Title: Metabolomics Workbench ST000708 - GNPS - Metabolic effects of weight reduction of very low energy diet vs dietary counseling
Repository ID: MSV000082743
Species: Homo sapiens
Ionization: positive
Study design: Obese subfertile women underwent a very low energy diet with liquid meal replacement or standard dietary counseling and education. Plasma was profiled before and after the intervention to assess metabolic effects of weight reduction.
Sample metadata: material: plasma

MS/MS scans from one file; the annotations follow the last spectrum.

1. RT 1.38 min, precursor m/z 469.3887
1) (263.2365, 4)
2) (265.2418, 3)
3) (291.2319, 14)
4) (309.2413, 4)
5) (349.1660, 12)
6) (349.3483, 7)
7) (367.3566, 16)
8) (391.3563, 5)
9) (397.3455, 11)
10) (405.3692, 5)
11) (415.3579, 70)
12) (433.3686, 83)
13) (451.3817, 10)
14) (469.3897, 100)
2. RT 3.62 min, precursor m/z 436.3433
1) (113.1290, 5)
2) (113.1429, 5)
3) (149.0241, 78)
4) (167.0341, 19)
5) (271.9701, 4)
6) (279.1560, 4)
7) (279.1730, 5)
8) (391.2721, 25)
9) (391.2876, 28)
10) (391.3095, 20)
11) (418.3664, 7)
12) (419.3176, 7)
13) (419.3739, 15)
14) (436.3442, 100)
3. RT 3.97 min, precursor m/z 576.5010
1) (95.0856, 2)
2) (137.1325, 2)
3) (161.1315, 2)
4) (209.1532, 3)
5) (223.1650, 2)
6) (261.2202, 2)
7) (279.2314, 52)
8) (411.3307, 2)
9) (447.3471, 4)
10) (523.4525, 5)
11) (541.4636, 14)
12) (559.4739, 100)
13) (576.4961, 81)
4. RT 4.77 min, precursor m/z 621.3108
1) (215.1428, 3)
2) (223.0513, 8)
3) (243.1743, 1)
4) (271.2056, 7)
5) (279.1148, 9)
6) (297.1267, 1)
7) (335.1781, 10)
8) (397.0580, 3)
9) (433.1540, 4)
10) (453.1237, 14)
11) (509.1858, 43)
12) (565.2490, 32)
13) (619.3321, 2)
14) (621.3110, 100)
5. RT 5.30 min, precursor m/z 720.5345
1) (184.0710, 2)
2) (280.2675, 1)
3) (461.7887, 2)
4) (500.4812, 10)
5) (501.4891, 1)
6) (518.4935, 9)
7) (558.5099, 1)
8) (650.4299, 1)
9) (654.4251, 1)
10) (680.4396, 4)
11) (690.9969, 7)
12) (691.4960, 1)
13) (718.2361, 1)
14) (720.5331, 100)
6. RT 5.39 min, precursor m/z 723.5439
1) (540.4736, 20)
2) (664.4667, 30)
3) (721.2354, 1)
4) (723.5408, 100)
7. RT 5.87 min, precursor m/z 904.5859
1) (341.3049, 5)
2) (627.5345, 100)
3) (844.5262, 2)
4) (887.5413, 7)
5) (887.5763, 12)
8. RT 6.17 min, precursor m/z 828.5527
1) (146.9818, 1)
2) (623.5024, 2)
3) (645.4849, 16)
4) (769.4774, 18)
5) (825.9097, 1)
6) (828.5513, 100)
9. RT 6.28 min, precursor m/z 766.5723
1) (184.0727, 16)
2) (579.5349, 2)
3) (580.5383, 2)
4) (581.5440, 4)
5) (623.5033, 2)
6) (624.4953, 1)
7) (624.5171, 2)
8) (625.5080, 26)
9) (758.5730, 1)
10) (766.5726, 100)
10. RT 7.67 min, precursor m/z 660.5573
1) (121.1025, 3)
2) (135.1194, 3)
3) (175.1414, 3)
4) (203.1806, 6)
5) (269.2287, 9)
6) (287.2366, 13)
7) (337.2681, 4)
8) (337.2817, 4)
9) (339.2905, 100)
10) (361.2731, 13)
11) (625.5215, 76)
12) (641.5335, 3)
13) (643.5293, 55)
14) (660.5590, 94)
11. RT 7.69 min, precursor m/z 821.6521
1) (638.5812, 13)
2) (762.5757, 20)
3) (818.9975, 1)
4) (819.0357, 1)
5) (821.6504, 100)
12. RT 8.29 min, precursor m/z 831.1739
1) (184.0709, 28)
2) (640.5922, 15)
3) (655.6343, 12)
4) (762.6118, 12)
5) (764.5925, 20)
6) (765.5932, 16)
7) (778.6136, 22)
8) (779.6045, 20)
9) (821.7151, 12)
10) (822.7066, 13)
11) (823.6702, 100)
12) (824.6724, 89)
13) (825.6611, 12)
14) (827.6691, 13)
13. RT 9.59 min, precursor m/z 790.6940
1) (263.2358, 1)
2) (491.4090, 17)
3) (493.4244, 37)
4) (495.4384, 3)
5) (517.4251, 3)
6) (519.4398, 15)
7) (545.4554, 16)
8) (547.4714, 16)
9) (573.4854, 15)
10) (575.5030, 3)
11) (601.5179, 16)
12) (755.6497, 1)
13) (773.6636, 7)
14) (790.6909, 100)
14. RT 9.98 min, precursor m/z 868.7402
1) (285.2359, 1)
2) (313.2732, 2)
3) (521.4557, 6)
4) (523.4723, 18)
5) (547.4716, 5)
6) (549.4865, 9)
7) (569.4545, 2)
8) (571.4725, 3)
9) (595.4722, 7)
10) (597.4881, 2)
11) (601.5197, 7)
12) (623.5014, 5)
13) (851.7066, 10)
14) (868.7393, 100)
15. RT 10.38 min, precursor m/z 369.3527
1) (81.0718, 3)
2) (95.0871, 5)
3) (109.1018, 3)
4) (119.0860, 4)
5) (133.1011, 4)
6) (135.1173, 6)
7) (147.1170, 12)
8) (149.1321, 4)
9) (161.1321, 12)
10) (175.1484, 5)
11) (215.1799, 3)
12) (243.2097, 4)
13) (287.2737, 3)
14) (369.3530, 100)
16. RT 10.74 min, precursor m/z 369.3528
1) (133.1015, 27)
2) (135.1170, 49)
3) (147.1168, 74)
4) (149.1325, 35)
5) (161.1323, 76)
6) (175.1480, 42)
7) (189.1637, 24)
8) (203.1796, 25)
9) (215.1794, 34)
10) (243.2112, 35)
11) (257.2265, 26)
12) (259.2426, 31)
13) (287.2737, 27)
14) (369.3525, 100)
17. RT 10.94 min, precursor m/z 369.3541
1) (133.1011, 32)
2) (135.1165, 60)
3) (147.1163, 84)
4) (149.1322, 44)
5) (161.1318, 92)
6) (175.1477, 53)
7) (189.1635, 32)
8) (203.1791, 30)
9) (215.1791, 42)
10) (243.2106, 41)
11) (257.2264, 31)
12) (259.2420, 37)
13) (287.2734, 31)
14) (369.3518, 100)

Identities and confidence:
1 (469.3887): Likely formula C28H52O5 ([M+H]+, ion C28H53O5+).
Peak assignments: 469.3897 C28H53O5+ precursor; 433.3686 C28H49O3+ (2 H2O lost); 415.3579 C28H47O2+ (3 H2O lost); 397.3455 C28H45O+ (H8O4 lost); 391.3563 C26H47O2+ (C2H6O3 lost); 367.3566 C24H47O2+; 349.3483 C24H45O+; 309.2413 C19H33O3+; 263.2365 C18H31O+
2 (436.3433): Ion formula C26H46NO4+; adduct and structure open. Class: Benzene and substituted derivatives.
Peak assignments: 436.3442 C26H46NO4+ precursor; 419.3176 C26H43O4+ (NH3 lost); 391.3095 C24H41NO3+•; 167.0341 C8H7O4+; 149.0241 C8H5O3+
3 (576.5010): Likely formula C36H62O4 ([M+NH4]+, ion C36H66NO4+). Class: Fatty Acyls.
Peak assignments: 576.4961 C36H66NO4+ precursor; 559.4739 C36H63O4+ (NH3 lost); 541.4636 C36H61O3+ (H2O + NH3 lost); 523.4525 C36H59O2+ (2 H2O + NH3 lost); 447.3471 C28H47O4+; 279.2314 C18H31O2+
4 (621.3108): Likely formula C33H50O7P2 ([M+H]+, ion C33H51O7P2+). Class: Benzene and substituted derivatives.
Peak assignments: 621.3110 C33H51O7P2+ precursor; 565.2490 C29H43O7P2+ (C4H8 lost); 509.1858 C25H35O7P2+; 453.1237 C21H27O7P2+; 433.1540 C19H31O7P2+; 397.0580 C17H19O7P2+; 271.2056 C19H27O+; 223.0513 C11H12O3P+; 215.1428 C15H19O+
Chance of each structure for C33H50O7P2 [M+H]+: CC(C)(C)c1ccc(OP2OCC3(CO2)COP(=O)(Oc2ccc(C(C)(C)C)cc2C(C)(C)C)OC3)c(C(C)(C)C)c1 0.30; CC(C)(C)c1ccc(OP2(=O)OCC3(CO2)COP(=O)(c2ccc(C(C)(C)C)cc2C(C)(C)C)OC3)c(C(C)(C)C)c1 (in silico) 0.04; none of these 0.66
5 (720.5345): Not annotated.
6 (723.5439): Likely formula C39H77N2O6P ([M+Na]+, ion C39H77N2NaO6P+). Class: Sphingolipids.
Peak assignments: 723.5408 C39H77N2NaO6P+ precursor; 664.4667 C36H68NNaO6P+ (C3H9N lost)
7 (904.5859): Likely formula C47H83O13P ([M+NH4]+, ion C47H87NO13P+). Class: Glycerophospholipids.
Peak assignments: 627.5345 C41H71O4+; 341.3049 C21H41O3+
8 (828.5527): Likely formula C46H80NO8P ([M+Na]+, ion C46H80NNaO8P+). Class: Glycerophospholipids.
Peak assignments: 828.5513 C46H80NNaO8P+ precursor; 769.4774 C43H71NaO8P+ (C3H9N lost)
9 (766.5723): ether phosphatidylcholine; PC O-36:5; C44H80NO7P; [M+H]+. Only the total of carbons and double bonds is known.
Peak assignments: 766.5726 C44H81NO7P+ precursor; 579.5349 C37H71O4+; 184.0727 C5H15NO4P+
10 (660.5573): Lipid: DG 18:1_20:4 (C41H70O5, [M+NH4]+).
Peak assignments: 660.5590 C41H74NO5+ precursor; 643.5293 C41H71O5+ (NH3 lost); 625.5215 C41H69O4+ (H2O + NH3 lost); 361.2731 C23H37O3+; 339.2905 C21H39O3+; 287.2366 C20H31O+; 203.1806 C15H23+
11 (821.6521): Likely formula C46H91N2O6P ([M+Na]+, ion C46H91N2NaO6P+). Class: Sphingolipids.
Peak assignments: 821.6504 C46H91N2NaO6P+ precursor; 762.5757 C43H82NNaO6P+ (C3H9N lost)
12 (831.1739): No confident match or formula.
13 (790.6940): Level 3: TG 46:3 | C49H88O6 | [M+NH4]+. Only the total of carbons and double bonds is known.
Peak assignments: 790.6909 C49H92NO6+ precursor; 773.6636 C49H89O6+ (NH3 lost); 601.5179 C39H69O4+; 575.5030 C37H67O4+; 573.4854 C37H65O4+; 547.4714 C35H63O4+; 545.4554 C35H61O4+; 519.4398 C33H59O4+; 517.4251 C33H57O4+; 495.4384 C31H59O4+; 493.4244 C31H57O4+; 491.4090 C31H55O4+
14 (868.7402): [M+NH4]+ of TG 52:6, C55H94O6 (rule-based lipid annotation). Only the total of carbons and double bonds is known.
Peak assignments: 868.7393 C55H98NO6+ precursor; 851.7066 C55H95O6+ (NH3 lost); 623.5014 C41H67O4+; 601.5197 C39H69O4+; 597.4881 C39H65O4+; 595.4722 C39H63O4+; 571.4725 C37H63O4+; 569.4545 C37H61O4+; 549.4865 C35H65O4+; 547.4716 C35H63O4+; 523.4723 C33H63O4+; 521.4557 C33H61O4+; 313.2732 C19H37O3+
15 (369.3527): Ion formula C27H45+; adduct and structure open. Class: Steroids and steroid derivatives.
Peak assignments: 369.3530 C27H45+ precursor; 287.2737 C21H35+ (C6H10 lost); 243.2097 C18H27+; 215.1799 C16H23+; 175.1484 C13H19+; 161.1321 C12H17+; 149.1321 C11H17+; 147.1170 C11H15+; 135.1173 C10H15+; 133.1011 C10H13+; 119.0860 C9H11+; 109.1018 C8H13+
16 (369.3528): Ion formula C27H45+; adduct and structure open. Class: Steroids and steroid derivatives.
Peak assignments: 369.3525 C27H45+ precursor; 287.2737 C21H35+ (C6H10 lost); 259.2426 C19H31+; 257.2265 C19H29+; 243.2112 C18H27+; 215.1794 C16H23+; 203.1796 C15H23+; 189.1637 C14H21+; 175.1480 C13H19+; 161.1323 C12H17+; 149.1325 C11H17+; 147.1168 C11H15+; 135.1170 C10H15+; 133.1015 C10H13+
17 (369.3541): Ion formula C27H45+; adduct and structure open. Class: Steroids and steroid derivatives.
Peak assignments: 369.3518 C27H45+ precursor; 287.2734 C21H35+ (C6H10 lost); 259.2420 C19H31+; 257.2264 C19H29+; 243.2106 C18H27+; 215.1791 C16H23+; 203.1791 C15H23+; 189.1635 C14H21+; 175.1477 C13H19+; 161.1318 C12H17+; 149.1322 C11H17+; 147.1163 C11H15+; 135.1165 C10H15+; 133.1011 C10H13+
